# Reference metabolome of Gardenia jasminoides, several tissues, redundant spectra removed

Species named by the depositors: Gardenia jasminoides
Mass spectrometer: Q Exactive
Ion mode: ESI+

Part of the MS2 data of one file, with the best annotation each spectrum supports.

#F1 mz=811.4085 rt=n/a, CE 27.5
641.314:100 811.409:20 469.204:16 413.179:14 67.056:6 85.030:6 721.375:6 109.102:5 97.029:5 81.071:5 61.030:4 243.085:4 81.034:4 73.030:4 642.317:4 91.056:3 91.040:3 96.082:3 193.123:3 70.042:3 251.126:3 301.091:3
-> No annotation.

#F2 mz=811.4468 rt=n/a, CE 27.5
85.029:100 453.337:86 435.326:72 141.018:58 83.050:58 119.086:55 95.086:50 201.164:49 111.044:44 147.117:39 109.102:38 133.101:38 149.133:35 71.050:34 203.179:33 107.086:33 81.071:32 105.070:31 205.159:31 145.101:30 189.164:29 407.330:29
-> Likely formula C42H66O15 ([M+H]+, ion C42H67O15+).
Peak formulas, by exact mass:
- 71.050 C4H7O+
- 81.071 C6H9+
- 83.050 C5H7O+
- 85.029 C4H5O2+
- 95.086 C7H11+
- 105.070 C8H9+
- 107.086 C8H11+
- 109.102 C8H13+
- 111.044 C6H7O2+
- 119.086 C9H11+
- 133.101 C10H13+
- 141.018 C6H5O4+
- 145.101 C11H13+
- 147.117 C11H15+
- 149.133 C11H17+
- 189.164 C14H21+
- 201.164 C15H21+
- 203.179 C15H23+
- 205.159 C14H21O+
- 435.326 C30H43O2+
- 453.337 C30H45O3+

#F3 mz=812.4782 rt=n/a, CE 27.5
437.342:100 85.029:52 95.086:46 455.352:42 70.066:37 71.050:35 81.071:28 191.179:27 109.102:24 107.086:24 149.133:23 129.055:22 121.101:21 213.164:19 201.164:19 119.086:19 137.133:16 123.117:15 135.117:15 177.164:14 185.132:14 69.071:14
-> Composition C42H70NO14+; not identified further.
Peak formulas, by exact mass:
- 69.071 C5H9+
- 71.050 C4H7O+
- 81.071 C6H9+
- 85.029 C4H5O2+
- 95.086 C7H11+
- 107.086 C8H11+
- 109.102 C8H13+
- 119.086 C9H11+
- 121.101 C9H13+
- 123.117 C9H15+
- 129.055 C6H9O3+
- 135.117 C10H15+
- 137.133 C10H17+
- 149.133 C11H17+
- 177.164 C13H21+
- 185.132 C14H17+
- 191.179 C14H23+
- 201.164 C15H21+
- 213.164 C16H21+
- 437.342 C30H45O2+
- 455.352 C30H47O3+

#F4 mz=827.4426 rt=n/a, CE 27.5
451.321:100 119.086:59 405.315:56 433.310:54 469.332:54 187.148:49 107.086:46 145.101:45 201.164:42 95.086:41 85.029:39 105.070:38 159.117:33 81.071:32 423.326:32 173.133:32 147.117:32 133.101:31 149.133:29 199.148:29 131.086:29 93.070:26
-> Likely formula C42H66O16 ([M+H]+, ion C42H67O16+).
Peak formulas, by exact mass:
- 81.071 C6H9+
- 85.029 C4H5O2+
- 93.070 C7H9+
- 95.086 C7H11+
- 105.070 C8H9+
- 107.086 C8H11+
- 119.086 C9H11+
- 131.086 C10H11+
- 133.101 C10H13+
- 145.101 C11H13+
- 147.117 C11H15+
- 149.133 C11H17+
- 159.117 C12H15+
- 173.133 C13H17+
- 187.148 C14H19+
- 199.148 C15H19+
- 201.164 C15H21+
- 405.315 C29H41O+
- 423.326 C29H43O2+
- 433.310 C30H41O2+
- 451.321 C30H43O3+
- 469.332 C30H45O4+

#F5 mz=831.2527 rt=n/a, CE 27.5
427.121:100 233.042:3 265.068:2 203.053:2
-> Composition C34H48NaO22+; not identified further.
Peak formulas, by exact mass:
- 427.121 C17H24NaO11+

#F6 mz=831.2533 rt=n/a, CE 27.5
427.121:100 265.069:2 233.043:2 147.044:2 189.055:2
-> Composition C34H48NaO22+; not identified further.
Peak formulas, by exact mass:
- 427.121 C17H24NaO11+

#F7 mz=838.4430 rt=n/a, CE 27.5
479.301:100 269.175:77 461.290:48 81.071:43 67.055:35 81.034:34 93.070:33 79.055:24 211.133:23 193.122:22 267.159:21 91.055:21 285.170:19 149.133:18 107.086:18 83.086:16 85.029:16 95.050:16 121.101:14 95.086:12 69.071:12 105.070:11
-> Likely formula C39H64O18 ([M+NH4]+, ion C39H68NO18+).
Peak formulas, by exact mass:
- 67.055 C5H7+
- 69.071 C5H9+
- 79.055 C6H7+
- 81.034 C5H5O+
- 81.071 C6H9+
- 83.086 C6H11+
- 85.029 C4H5O2+
- 91.055 C7H7+
- 93.070 C7H9+
- 95.050 C6H7O+
- 95.086 C7H11+
- 105.070 C8H9+
- 107.086 C8H11+
- 121.101 C9H13+
- 149.133 C11H17+
- 193.122 C12H17O2+
- 211.133 C12H19O3+
- 267.159 C15H23O4+
- 269.175 C15H25O4+
- 285.170 C15H25O5+
- 461.290 C27H41O6+
- 479.301 C27H43O7+

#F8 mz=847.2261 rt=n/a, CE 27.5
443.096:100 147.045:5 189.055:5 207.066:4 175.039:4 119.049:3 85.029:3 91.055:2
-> No annotation.

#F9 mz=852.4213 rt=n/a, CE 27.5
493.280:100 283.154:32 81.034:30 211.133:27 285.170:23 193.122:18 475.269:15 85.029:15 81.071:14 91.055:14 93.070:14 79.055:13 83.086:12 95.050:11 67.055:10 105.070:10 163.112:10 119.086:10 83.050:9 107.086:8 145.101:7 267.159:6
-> Likely formula C39H62O19 ([M+NH4]+, ion C39H66NO19+).
Peak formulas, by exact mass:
- 67.055 C5H7+
- 79.055 C6H7+
- 81.034 C5H5O+
- 81.071 C6H9+
- 83.050 C5H7O+
- 83.086 C6H11+
- 85.029 C4H5O2+
- 91.055 C7H7+
- 93.070 C7H9+
- 95.050 C6H7O+
- 105.070 C8H9+
- 107.086 C8H11+
- 119.086 C9H11+
- 145.101 C11H13+
- 163.112 C11H15O+
- 193.122 C12H17O2+
- 211.133 C12H19O3+
- 267.159 C15H23O4+
- 283.154 C15H23O5+
- 285.170 C15H25O5+
- 475.269 C27H39O7+
- 493.280 C27H41O8+

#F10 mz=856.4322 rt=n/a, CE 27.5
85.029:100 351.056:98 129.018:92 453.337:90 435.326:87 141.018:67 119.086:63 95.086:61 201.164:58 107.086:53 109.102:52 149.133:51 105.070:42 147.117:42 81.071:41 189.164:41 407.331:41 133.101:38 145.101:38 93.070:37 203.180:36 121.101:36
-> Likely formula C42H62O17 ([M+NH4]+, ion C42H66NO17+).
Peak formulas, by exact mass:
- 81.071 C6H9+
- 85.029 C4H5O2+
- 93.070 C7H9+
- 95.086 C7H11+
- 105.070 C8H9+
- 107.086 C8H11+
- 109.102 C8H13+
- 119.086 C9H11+
- 121.101 C9H13+
- 129.018 C5H5O4+
- 133.101 C10H13+
- 141.018 C6H5O4+
- 145.101 C11H13+
- 147.117 C11H15+
- 149.133 C11H17+
- 189.164 C14H21+
- 201.164 C15H21+
- 203.180 C15H23+
- 351.056 C12H15O12+
- 407.331 C29H43O+
- 435.326 C30H43O2+
- 453.337 C30H45O3+

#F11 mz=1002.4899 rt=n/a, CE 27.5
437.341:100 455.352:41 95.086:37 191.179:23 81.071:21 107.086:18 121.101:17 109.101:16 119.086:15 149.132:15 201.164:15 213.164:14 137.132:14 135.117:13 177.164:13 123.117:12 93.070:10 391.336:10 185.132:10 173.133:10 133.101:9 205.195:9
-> Likely formula C48H72O21 ([M+NH4]+, ion C48H76NO21+).
Peak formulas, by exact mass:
- 81.071 C6H9+
- 93.070 C7H9+
- 95.086 C7H11+
- 107.086 C8H11+
- 109.101 C8H13+
- 119.086 C9H11+
- 121.101 C9H13+
- 123.117 C9H15+
- 133.101 C10H13+
- 135.117 C10H15+
- 137.132 C10H17+
- 149.132 C11H17+
- 173.133 C13H17+
- 177.164 C13H21+
- 185.132 C14H17+
- 191.179 C14H23+
- 201.164 C15H21+
- 205.195 C15H25+
- 213.164 C16H21+
- 437.341 C30H45O2+
- 455.352 C30H47O3+

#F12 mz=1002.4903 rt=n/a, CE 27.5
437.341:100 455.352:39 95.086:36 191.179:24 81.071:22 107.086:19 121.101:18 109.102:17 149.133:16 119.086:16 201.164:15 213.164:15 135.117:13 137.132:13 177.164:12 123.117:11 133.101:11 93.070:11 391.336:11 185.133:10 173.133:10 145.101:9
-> Likely formula C48H72O21 ([M+NH4]+, ion C48H76NO21+).
Peak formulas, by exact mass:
- 81.071 C6H9+
- 93.070 C7H9+
- 95.086 C7H11+
- 107.086 C8H11+
- 109.102 C8H13+
- 119.086 C9H11+
- 121.101 C9H13+
- 123.117 C9H15+
- 133.101 C10H13+
- 135.117 C10H15+
- 137.132 C10H17+
- 145.101 C11H13+
- 149.133 C11H17+
- 173.133 C13H17+
- 177.164 C13H21+
- 185.133 C14H17+
- 191.179 C14H23+
- 201.164 C15H21+
- 213.164 C16H21+
- 391.336 C29H43+
- 437.341 C30H45O2+
- 455.352 C30H47O3+
